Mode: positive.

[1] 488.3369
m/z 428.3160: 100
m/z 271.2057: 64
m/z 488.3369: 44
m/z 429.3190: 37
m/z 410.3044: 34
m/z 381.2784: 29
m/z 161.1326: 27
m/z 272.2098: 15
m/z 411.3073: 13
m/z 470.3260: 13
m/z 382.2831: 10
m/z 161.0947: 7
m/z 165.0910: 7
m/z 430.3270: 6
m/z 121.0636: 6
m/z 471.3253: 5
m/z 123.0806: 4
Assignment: Ion formula C29H46NO5+; adduct and structure open. Class: Steroids and steroid derivatives. Retention 325 s.
Annotated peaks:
121.0636 C8H9O+
161.0947 C11H13O+
161.1326 C12H17+
165.0910 C10H13O2+
271.2057 C19H27O+
381.2784 C26H37O2+ (loss of C3H9NO3)
410.3044 C27H40NO2+ (loss of C2H6O3)
428.3160 C27H42NO3+ (loss of C2H4O2)
430.3270 C27H44NO3+ (loss of C2H2O2)
470.3260 C29H44NO4+ (loss of H2O)
488.3369 C29H46NO5+ precursor

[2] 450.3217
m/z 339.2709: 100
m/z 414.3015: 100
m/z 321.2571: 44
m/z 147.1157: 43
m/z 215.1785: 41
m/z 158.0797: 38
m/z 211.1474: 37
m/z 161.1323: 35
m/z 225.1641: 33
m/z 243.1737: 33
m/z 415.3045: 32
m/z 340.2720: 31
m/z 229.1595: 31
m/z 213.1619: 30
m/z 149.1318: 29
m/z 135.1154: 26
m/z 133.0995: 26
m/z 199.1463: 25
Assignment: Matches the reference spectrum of glycodeoxycholic acid. Formula C26H43NO5, ion [M+H]+, structure CC(CCC(=O)NCC(=O)O)C1CCC2C3CCC4CC(O)CCC4(C)C3CC(O)C12C. Stereochemistry is not determined. Class: Steroids and steroid derivatives. Retention 332 s.
Annotated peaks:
133.0995 C10H13+
135.1154 C10H15+
147.1157 C11H15+
149.1318 C11H17+
158.0797 C7H12NO3+
161.1323 C12H17+
199.1463 C15H19+
211.1474 C16H19+
213.1619 C16H21+
215.1785 C16H23+
225.1641 C17H21+
229.1595 C16H21O+
243.1737 C17H23O+
321.2571 C24H33+ (loss of C2H11NO5)
414.3015 C26H40NO3+ (loss of 2 H2O)

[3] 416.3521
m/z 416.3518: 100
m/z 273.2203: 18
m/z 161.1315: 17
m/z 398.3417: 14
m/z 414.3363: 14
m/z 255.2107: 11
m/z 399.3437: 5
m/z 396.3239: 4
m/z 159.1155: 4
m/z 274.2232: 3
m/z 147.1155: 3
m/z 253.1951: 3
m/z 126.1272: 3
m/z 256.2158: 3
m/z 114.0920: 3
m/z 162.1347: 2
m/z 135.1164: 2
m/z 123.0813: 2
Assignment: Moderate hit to Tomatidine, CC1CCC2(NC1)OC1CC3C4CCC5CC(O)CCC5(C)C4CCC3(C)C1C2C; C27H45NO2 as [M+H]+. The formula is firmer than the structure. Belongs to Lipids and lipid-like molecules > Steroids and steroid derivatives. Retention 335 s.
Annotated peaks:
114.0920 C6H12NO+
126.1272 C8H16N+
135.1164 C10H15+
147.1155 C11H15+
159.1155 C12H15+
161.1315 C12H17+
255.2107 C19H27+ (loss of C8H19NO2)
273.2203 C19H29O+ (loss of C8H17NO)
398.3417 C27H44NO+ (loss of H2O)
416.3518 C27H46NO2+ precursor

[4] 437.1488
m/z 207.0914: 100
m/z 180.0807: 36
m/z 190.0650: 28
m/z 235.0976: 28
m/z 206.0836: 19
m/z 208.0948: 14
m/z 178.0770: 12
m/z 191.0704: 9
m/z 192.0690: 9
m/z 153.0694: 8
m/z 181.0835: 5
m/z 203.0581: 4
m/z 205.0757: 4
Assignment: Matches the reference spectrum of Losartan carboxylic acid. Formula C22H21ClN6O2, ion [M+H]+, structure CCCCc1nc(Cl)c(C(=O)O)n1Cc1ccc(-c2ccccc2-c2nn[nH]n2)cc1. Belongs to Benzenoids / Benzene and substituted derivatives. Retention 338 s.
Annotated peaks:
153.0694 C12H9+
180.0807 C13H10N+
190.0650 C14H8N+

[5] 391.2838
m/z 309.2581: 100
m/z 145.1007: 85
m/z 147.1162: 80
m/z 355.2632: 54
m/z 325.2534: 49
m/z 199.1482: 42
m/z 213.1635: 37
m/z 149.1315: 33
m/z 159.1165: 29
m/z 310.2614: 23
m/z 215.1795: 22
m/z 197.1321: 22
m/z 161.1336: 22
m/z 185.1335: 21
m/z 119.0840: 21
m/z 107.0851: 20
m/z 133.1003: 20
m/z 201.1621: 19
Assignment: Formula C24H38O4, ion [M+H]+. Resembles 12-Ketolithocholic acid (C12CCC3C(CC(=O)C4(C)C(C(C)CCC(=O)O)CCC34)C1(C)CCC(O)C2) but not peak for peak; possibly an isomer. Belongs to Lipids and lipid-like molecules > Steroids and steroid derivatives. Retention 374 s.
Annotated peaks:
107.0851 C8H11+
119.0840 C9H11+
133.1003 C10H13+
145.1007 C11H13+
147.1162 C11H15+
149.1315 C11H17+
159.1165 C12H15+
161.1336 C12H17+
185.1335 C14H17+
199.1482 C15H19+ (loss of C9H20O4)
201.1621 C15H21+ (loss of C9H18O4)
213.1635 C16H21+ (loss of C8H18O4)
215.1795 C16H23+ (loss of C8H16O4)
309.2581 C23H33+ (loss of CH6O4)
355.2632 C24H35O2+ (loss of 2 H2O)

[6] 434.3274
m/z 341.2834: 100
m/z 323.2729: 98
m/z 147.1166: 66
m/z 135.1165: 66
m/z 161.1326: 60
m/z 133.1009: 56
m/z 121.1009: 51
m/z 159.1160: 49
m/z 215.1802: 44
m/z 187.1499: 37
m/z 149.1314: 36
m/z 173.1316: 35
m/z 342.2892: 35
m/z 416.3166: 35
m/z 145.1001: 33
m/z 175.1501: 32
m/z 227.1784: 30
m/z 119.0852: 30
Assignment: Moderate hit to Glycolithocholic acid, CC(CCC(=O)NCC(=O)O)C1CCC2C3CCC4CC(O)CCC4(C)C3CCC12C; C26H43NO4 as [M+H]+. The formula is firmer than the structure. Class: Lipids and lipid-like molecules > Steroids and steroid derivatives. Retention 385 s.
Annotated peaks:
119.0852 C9H11+
121.1009 C9H13+
133.1009 C10H13+
135.1165 C10H15+
145.1001 C11H13+
147.1166 C11H15+
149.1314 C11H17+
159.1160 C12H15+
161.1326 C12H17+
173.1316 C13H17+
215.1802 C16H23+
227.1784 C17H23+
323.2729 C24H35+ (loss of C2H9NO4)
341.2834 C24H37O+ (loss of C2H7NO3)
416.3166 C26H42NO3+ (loss of H2O)

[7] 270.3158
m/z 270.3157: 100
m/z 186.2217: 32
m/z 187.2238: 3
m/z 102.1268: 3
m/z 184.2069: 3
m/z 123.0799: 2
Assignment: Ion formula C18H40N+; adduct and structure open. Class: Organonitrogen compounds. Retention 402 s.
Annotated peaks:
102.1268 C6H16N+ (loss of C12H24)
184.2069 C12H26N+ (loss of C6H14)
186.2217 C12H28N+ (loss of C6H12)
270.3157 C18H40N+ precursor

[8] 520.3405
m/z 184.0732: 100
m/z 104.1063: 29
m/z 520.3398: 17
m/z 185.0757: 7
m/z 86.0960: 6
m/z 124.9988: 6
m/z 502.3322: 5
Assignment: LPC 18:2, C26H50NO7P, [M+H]+; lysophosphatidylcholine by its class-specific fragments. Double-bond position and branching are not determined. Retention 409 s.
Annotated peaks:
86.0960 C5H12N+
104.1063 C5H14NO+
124.9988 C2H6O4P+
502.3322 C26H49NO6P+ (loss of H2O)
520.3398 C26H51NO7P+ precursor

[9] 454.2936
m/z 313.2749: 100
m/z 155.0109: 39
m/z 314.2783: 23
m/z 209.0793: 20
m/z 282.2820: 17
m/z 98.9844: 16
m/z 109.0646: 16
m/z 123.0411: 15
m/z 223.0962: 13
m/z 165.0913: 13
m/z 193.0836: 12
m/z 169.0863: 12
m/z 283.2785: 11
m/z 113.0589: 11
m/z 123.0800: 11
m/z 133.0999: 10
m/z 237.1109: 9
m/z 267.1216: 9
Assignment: lysophosphatidylethanolamine; LPE 16:0; C21H44NO7P; [M+H]+. Retention 417 s.
Annotated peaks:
98.9844 H4O4P+
109.0646 C7H9O+
113.0589 C6H9O2+
133.0999 C10H13+
165.0913 C10H13O2+
169.0863 C9H13O3+
193.0836 C11H13O3+
223.0962 C12H15O4+
313.2749 C19H37O3+ (loss of C2H8NO4P)

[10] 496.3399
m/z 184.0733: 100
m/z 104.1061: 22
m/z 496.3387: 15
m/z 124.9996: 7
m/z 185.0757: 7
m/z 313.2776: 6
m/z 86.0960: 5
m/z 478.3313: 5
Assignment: Lipid: LPC 16:0 (C24H50NO7P, [M+H]+). Retention 420 s.
Annotated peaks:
86.0960 C5H12N+
104.1061 C5H14NO+
124.9996 C2H6O4P+
478.3313 C24H49NO6P+ (loss of H2O)
496.3387 C24H51NO7P+ precursor

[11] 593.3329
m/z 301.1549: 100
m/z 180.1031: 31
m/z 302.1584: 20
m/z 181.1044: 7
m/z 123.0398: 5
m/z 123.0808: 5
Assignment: Likely formula C33H44N4O6 ([M+H]+, ion C33H45N4O6+). Class: Tetrapyrroles and derivatives. Retention 429 s.
Possible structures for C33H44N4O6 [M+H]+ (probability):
Urobilinogen, CCC1=C(C)C(Cc2[nH]c(Cc3[nH]c(CC4NC(=O)C(C)=C4CC)c(C)c3CCC(=O)O)c(CCC(=O)O)c2C)NC1=O 45%
none of these 55%
Annotated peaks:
180.1031 C10H14NO2+

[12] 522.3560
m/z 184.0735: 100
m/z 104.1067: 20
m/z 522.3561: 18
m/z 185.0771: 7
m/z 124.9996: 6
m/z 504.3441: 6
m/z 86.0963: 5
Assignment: LPC 18:1, C26H52NO7P, [M+H]+; lysophosphatidylcholine by its class-specific fragments. Retention 430 s.
Annotated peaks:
86.0963 C5H12N+
104.1067 C5H14NO+
124.9996 C2H6O4P+
504.3441 C26H51NO6P+ (loss of H2O)
522.3561 C26H53NO7P+ precursor

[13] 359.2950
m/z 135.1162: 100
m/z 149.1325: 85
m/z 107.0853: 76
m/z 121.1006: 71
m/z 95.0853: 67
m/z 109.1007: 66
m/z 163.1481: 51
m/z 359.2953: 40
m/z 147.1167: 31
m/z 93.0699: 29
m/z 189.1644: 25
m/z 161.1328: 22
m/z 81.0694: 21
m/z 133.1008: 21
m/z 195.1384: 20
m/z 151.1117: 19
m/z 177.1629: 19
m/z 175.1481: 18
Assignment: C24H40O3, seen as [M+H-H2O]+. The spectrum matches Lithocholic acid, CC(CCC(=O)O)C1CCC2C3CCC4CC(O)CCC4(C)C3CCC12C (MSI level 2). A positional isomer or stereoisomer could give the same spectrum. Compound class: Lipids and lipid-like molecules / Steroids and steroid derivatives. Retention 436 s.
Annotated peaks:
95.0853 C7H11+
107.0853 C8H11+
109.1007 C8H13+
121.1006 C9H13+
133.1008 C10H13+
135.1162 C10H15+
147.1167 C11H15+
149.1325 C11H17+
151.1117 C10H15O+
161.1328 C12H17+ (loss of C12H22O2)
163.1481 C12H19+ (loss of C12H20O2)
175.1481 C13H19+ (loss of C11H20O2)
177.1629 C13H21+ (loss of C11H18O2)
189.1644 C14H21+ (loss of C10H18O2)
195.1384 C12H19O2+ (loss of C12H20)
359.2953 C24H39O2+ precursor

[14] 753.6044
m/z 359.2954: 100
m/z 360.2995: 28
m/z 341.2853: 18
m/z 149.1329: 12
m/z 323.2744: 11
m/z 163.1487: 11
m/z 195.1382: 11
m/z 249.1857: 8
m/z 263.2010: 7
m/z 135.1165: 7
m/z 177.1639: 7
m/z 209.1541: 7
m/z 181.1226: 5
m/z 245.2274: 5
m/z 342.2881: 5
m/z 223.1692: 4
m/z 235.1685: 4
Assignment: Ion formula C48H81O6+; adduct and structure open. Class: Steroids and steroid derivatives. Retention 445 s.
Annotated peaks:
135.1165 C10H15+
149.1329 C11H17+
163.1487 C12H19+
177.1639 C13H21+
181.1226 C11H17O2+
195.1382 C12H19O2+
209.1541 C13H21O2+
223.1692 C14H23O2+
235.1685 C15H23O2+
245.2274 C18H29+
249.1857 C16H25O2+
263.2010 C17H27O2+
323.2744 C24H35+
341.2853 C24H37O+
359.2954 C24H39O2+

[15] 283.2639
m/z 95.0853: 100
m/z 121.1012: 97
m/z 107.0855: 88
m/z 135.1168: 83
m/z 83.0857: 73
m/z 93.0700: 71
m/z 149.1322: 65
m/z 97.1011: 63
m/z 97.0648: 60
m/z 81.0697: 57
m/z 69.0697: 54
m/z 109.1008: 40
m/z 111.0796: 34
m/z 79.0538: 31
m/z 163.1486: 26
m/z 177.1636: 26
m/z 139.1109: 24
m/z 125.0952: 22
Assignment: Ion formula C18H35O2+; adduct and structure open. Class: Fatty Acyls. Retention 457 s.
Annotated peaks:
69.0697 C5H9+
79.0538 C6H7+
81.0697 C6H9+
83.0857 C6H11+
93.0700 C7H9+ (loss of C11H26O2)
95.0853 C7H11+ (loss of C11H24O2)
97.0648 C6H9O+ (loss of C12H26O)
97.1011 C7H13+ (loss of C11H22O2)
107.0855 C8H11+ (loss of C10H24O2)
109.1008 C8H13+ (loss of C10H22O2)
111.0796 C7H11O+ (loss of C11H24O)
121.1012 C9H13+ (loss of C9H22O2)
125.0952 C8H13O+ (loss of C10H22O)
135.1168 C10H15+ (loss of C8H20O2)
139.1109 C9H15O+ (loss of C9H20O)
149.1322 C11H17+ (loss of C7H18O2)

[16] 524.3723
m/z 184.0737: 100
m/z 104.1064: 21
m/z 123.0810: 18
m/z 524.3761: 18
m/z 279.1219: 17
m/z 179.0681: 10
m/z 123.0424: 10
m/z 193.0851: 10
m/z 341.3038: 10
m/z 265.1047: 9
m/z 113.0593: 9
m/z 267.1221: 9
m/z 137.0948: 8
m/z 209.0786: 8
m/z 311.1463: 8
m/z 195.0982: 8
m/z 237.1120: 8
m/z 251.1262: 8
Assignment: [M+H]+ of LPC 18:0, C26H54NO7P (rule-based lipid annotation). Branching and the place of the chain on the backbone are not determined. Retention 461 s.
Annotated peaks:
104.1064 C5H14NO+
113.0593 C6H9O2+
137.0948 C9H13O+
179.0681 C10H11O3+
193.0851 C11H13O3+
251.1262 C14H19O4+
341.3038 C21H41O3+ (loss of C5H14NO4P)

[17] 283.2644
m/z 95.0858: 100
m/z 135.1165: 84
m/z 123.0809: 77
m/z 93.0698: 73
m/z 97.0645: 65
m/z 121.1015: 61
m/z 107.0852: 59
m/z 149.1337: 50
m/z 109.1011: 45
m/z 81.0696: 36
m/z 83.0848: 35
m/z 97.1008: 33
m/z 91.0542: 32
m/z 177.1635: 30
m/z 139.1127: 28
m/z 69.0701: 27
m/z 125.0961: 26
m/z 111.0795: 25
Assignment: Likely formula C18H34O2 ([M+H]+, ion C18H35O2+). Retention 536 s.
Annotated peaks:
69.0701 C5H9+
81.0696 C6H9+
83.0848 C6H11+
91.0542 C7H7+ (loss of C11H28O2)
93.0698 C7H9+ (loss of C11H26O2)
95.0858 C7H11+ (loss of C11H24O2)
97.0645 C6H9O+ (loss of C12H26O)
97.1008 C7H13+ (loss of C11H22O2)
107.0852 C8H11+ (loss of C10H24O2)
109.1011 C8H13+ (loss of C10H22O2)
111.0795 C7H11O+ (loss of C11H24O)
121.1015 C9H13+ (loss of C9H22O2)
125.0961 C8H13O+ (loss of C10H22O)
135.1165 C10H15+ (loss of C8H20O2)
139.1127 C9H15O+ (loss of C9H20O)
149.1337 C11H17+ (loss of C7H18O2)

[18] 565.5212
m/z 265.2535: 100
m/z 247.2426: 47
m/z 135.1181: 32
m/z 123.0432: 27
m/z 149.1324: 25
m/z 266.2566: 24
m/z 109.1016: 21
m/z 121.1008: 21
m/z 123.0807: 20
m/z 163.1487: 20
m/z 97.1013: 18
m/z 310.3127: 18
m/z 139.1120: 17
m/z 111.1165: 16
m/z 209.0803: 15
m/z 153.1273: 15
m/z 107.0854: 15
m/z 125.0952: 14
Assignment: Ion formula C36H69O4+; adduct and structure open. Class: Fatty Acyls. Retention 537 s.
Annotated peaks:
97.1013 C7H13+
107.0854 C8H11+
109.1016 C8H13+
111.1165 C8H15+
121.1008 C9H13+
125.0952 C8H13O+
135.1181 C10H15+
139.1120 C9H15O+
149.1324 C11H17+
153.1273 C10H17O+
163.1487 C12H19+
247.2426 C18H31+
265.2535 C18H33O+

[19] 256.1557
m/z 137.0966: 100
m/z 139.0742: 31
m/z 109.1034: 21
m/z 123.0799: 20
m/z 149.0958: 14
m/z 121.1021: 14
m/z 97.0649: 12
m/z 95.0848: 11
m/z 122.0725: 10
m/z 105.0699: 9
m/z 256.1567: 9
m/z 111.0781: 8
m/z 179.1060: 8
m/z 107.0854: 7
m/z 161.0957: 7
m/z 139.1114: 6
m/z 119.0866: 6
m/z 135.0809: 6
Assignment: Ion formula C13H22NO4+; adduct and structure open. Retention 554 s.
Annotated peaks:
95.0848 C7H11+ (loss of C6H11NO4)
97.0649 C6H9O+ (loss of C7H13NO3)
105.0699 C8H9+ (loss of C5H13NO4)
107.0854 C8H11+ (loss of C5H11NO4)
119.0866 C9H11+ (loss of C4H11NO4)
121.1021 C9H13+ (loss of C4H9NO4)
135.0809 C9H11O+ (loss of C4H11NO3)
137.0966 C9H13O+ (loss of C4H9NO3)
139.0742 C8H11O2+ (loss of C5H11NO2)
139.1114 C9H15O+ (loss of C4H7NO3)
149.0958 C10H13O+ (loss of C3H9NO3)
161.0957 C11H13O+ (loss of C2H9NO3)
179.1060 C11H15O2+ (loss of C2H7NO2)

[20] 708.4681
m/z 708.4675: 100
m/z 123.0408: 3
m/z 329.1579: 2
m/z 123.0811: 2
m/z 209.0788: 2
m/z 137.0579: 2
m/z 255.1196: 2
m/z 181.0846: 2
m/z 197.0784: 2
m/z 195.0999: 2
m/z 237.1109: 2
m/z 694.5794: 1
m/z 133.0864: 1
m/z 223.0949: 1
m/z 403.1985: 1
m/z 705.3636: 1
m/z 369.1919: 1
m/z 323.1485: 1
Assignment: No confident match or formula. Retention 563 s.

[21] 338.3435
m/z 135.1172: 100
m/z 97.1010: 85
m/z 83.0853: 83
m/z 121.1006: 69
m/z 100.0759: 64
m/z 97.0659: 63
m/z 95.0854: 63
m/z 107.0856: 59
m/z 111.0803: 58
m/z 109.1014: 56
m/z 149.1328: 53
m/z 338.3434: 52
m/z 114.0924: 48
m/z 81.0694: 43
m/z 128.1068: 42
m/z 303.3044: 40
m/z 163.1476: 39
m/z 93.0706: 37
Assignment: C22H43NO, seen as [M+H]+: FA 22:1 amide. Double-bond position and branching are not determined. (fatty acid amide). Retention 580 s.
Annotated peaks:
81.0694 C6H9+
83.0853 C6H11+
93.0706 C7H9+
95.0854 C7H11+
97.0659 C6H9O+
97.1010 C7H13+
100.0759 C5H10NO+
107.0856 C8H11+
109.1014 C8H13+
111.0803 C7H11O+
114.0924 C6H12NO+
121.1006 C9H13+
128.1068 C7H14NO+
135.1172 C10H15+
149.1328 C11H17+ (loss of C11H27NO)
163.1476 C12H19+ (loss of C10H25NO)
303.3044 C22H39+ (loss of H2O + NH3)
338.3434 C22H44NO+ precursor

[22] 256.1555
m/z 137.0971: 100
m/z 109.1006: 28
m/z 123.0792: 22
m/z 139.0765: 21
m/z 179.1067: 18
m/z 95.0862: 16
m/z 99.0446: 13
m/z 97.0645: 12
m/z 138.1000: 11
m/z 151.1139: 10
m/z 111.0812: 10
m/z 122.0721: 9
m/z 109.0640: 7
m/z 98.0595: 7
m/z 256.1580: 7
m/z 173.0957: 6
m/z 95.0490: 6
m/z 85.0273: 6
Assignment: Ion formula C13H22NO4+; adduct and structure open. Retention 580 s.
Annotated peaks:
85.0273 C4H5O2+ (loss of C9H17NO2)
95.0490 C6H7O+ (loss of C7H15NO3)
95.0862 C7H11+ (loss of C6H11NO4)
97.0645 C6H9O+ (loss of C7H13NO3)
98.0595 C5H8NO+ (loss of C8H14O3)
99.0446 C5H7O2+ (loss of C8H15NO2)
109.0640 C7H9O+ (loss of C6H13NO3)
109.1006 C8H13+ (loss of C5H9NO4)
111.0812 C7H11O+ (loss of C6H11NO3)
137.0971 C9H13O+ (loss of C4H9NO3)
139.0765 C8H11O2+ (loss of C5H11NO2)
173.0957 C12H13O+ (loss of CH9NO3)
179.1067 C11H15O2+ (loss of C2H7NO2)

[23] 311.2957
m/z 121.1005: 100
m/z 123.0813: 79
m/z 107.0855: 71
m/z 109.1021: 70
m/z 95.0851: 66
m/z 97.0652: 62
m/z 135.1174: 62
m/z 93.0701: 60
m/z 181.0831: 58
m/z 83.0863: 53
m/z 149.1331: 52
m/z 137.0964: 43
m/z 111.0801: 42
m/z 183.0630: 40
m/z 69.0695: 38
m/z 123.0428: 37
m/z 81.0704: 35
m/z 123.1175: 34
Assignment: Ion formula C20H39O2+; adduct and structure open. Retention 606 s.
Annotated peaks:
69.0695 C5H9+
81.0704 C6H9+
83.0863 C6H11+
93.0701 C7H9+
95.0851 C7H11+
97.0652 C6H9O+
107.0855 C8H11+
109.1021 C8H13+
111.0801 C7H11O+
121.1005 C9H13+ (loss of C11H26O2)
123.1175 C9H15+ (loss of C11H24O2)
135.1174 C10H15+ (loss of C10H24O2)
137.0964 C9H13O+ (loss of C11H26O)
149.1331 C11H17+ (loss of C9H22O2)

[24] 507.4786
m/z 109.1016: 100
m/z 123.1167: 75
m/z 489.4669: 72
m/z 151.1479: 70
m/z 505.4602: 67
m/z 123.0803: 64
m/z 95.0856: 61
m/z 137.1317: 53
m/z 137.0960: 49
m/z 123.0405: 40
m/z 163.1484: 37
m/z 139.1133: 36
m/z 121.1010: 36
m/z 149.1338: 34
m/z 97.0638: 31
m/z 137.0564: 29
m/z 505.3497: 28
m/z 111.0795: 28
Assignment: Best formula C33H62O3 as [M+H]+; not identified further. Retention 623 s.
Annotated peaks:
95.0856 C7H11+
97.0638 C6H9O+
109.1016 C8H13+
111.0795 C7H11O+
121.1010 C9H13+
123.1167 C9H15+
137.0960 C9H13O+
137.1317 C10H17+
151.1479 C11H19+
163.1484 C12H19+
489.4669 C33H61O2+ (loss of H2O)

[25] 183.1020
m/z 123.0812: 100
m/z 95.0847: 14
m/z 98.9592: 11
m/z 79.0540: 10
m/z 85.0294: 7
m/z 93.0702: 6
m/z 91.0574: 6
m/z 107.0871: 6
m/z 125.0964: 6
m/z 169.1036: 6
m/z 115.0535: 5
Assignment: Ion formula C10H15O3+; adduct and structure open. Retention 628 s.
Annotated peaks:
79.0540 C6H7+ (loss of C4H8O3)
85.0294 C4H5O2+ (loss of C6H10O)
93.0702 C7H9+ (loss of C3H6O3)
95.0847 C7H11+ (loss of C3H4O3)
115.0535 C9H7+ (loss of CH8O3)
125.0964 C8H13O+ (loss of C2H2O2)

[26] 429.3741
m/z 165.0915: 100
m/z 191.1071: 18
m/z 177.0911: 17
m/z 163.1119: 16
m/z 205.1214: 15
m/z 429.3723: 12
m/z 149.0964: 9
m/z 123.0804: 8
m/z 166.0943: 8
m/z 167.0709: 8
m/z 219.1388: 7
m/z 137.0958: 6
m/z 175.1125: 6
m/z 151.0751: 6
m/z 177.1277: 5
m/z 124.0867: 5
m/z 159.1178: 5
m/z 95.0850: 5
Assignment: Ion formula C29H49O2+; adduct and structure open. Class: Prenol lipids. Retention 631 s.
Possible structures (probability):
Cc1c(C)c2c(c(C)c1O)C=CC(C)(CCCC(C)CCCC(C)CCCC(C)C)O2 as [M+H]+ 12%
Tocopherylquinone, CC1=C(C)C(=O)C(CCC(C)(O)CCCC(C)CCCC(C)CCCC(C)C)=C(C)C1=O as [M+H-H2O]+ 9%
Cc1c(C)c2c(c(C)c1O)CCC(C)(CCCC(C)CCCC(C)CCCC(C)(C)O)O2 as [M+H-H2O]+ 4%
13-hydroxy-alpha-tocopherol, Cc1c(C)c2c(c(C)c1O)CCC(C)(CCCC(C)CCCC(C)CCCC(C)CO)O2 as [M+H-H2O]+ 3%
none of these 72%
Annotated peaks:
95.0850 C7H11+
137.0958 C9H13O+
149.0964 C10H13O+
151.0751 C9H11O2+
159.1178 C12H15+
163.1119 C11H15O+
165.0915 C10H13O2+
175.1125 C12H15O+
177.0911 C11H13O2+
177.1277 C12H17O+
191.1071 C12H15O2+
205.1214 C13H17O2+
219.1388 C14H19O2+
429.3723 C29H49O2+ precursor

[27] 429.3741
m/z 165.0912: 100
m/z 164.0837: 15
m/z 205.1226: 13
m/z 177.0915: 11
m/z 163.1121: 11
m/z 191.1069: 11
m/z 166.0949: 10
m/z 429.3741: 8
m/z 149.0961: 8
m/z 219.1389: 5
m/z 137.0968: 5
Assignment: Ion formula C29H49O2+; adduct and structure open. Class: Prenol lipids. Retention 655 s.
Annotated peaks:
137.0968 C9H13O+
149.0961 C10H13O+
163.1121 C11H15O+
165.0912 C10H13O2+
177.0915 C11H13O2+
191.1069 C12H15O2+
205.1226 C13H17O2+
219.1389 C14H19O2+
429.3741 C29H49O2+ precursor

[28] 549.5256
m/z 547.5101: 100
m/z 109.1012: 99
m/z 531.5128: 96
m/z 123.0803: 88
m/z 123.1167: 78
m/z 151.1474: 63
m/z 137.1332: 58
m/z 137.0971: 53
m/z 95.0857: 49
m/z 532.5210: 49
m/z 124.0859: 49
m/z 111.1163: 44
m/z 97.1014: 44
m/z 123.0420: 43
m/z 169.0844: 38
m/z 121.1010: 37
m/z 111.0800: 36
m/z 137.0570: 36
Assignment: Level 4: C36H69O3+. Retention 656 s.
Annotated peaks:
95.0857 C7H11+
97.1014 C7H13+
109.1012 C8H13+
111.0800 C7H11O+
111.1163 C8H15+
121.1010 C9H13+
123.1167 C9H15+
137.0971 C9H13O+
137.1332 C10H17+
151.1474 C11H19+
169.0844 C9H13O3+
531.5128 C36H67O2+ (loss of H2O)

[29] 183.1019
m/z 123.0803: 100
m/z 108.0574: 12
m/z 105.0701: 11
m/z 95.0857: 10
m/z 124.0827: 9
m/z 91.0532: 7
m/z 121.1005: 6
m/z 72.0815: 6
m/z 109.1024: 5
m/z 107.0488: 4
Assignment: Ion formula C10H15O3+; adduct and structure open. Retention 657 s.
Annotated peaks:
91.0532 C7H7+ (loss of C3H8O3)
95.0857 C7H11+ (loss of C3H4O3)
105.0701 C8H9+ (loss of C2H6O3)
107.0488 C7H7O+ (loss of C3H8O2)
109.1024 C8H13+ (loss of C2H2O3)
121.1005 C9H13+ (loss of CH2O3)

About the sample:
Study organism: Homo sapiens
MS platform: maXis
Preparation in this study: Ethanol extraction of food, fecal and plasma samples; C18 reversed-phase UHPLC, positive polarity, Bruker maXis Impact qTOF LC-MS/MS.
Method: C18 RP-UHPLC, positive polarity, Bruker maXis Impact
Extract: ethanol
Data set: CIAO C18-LC-MS/MS Positive Polarity
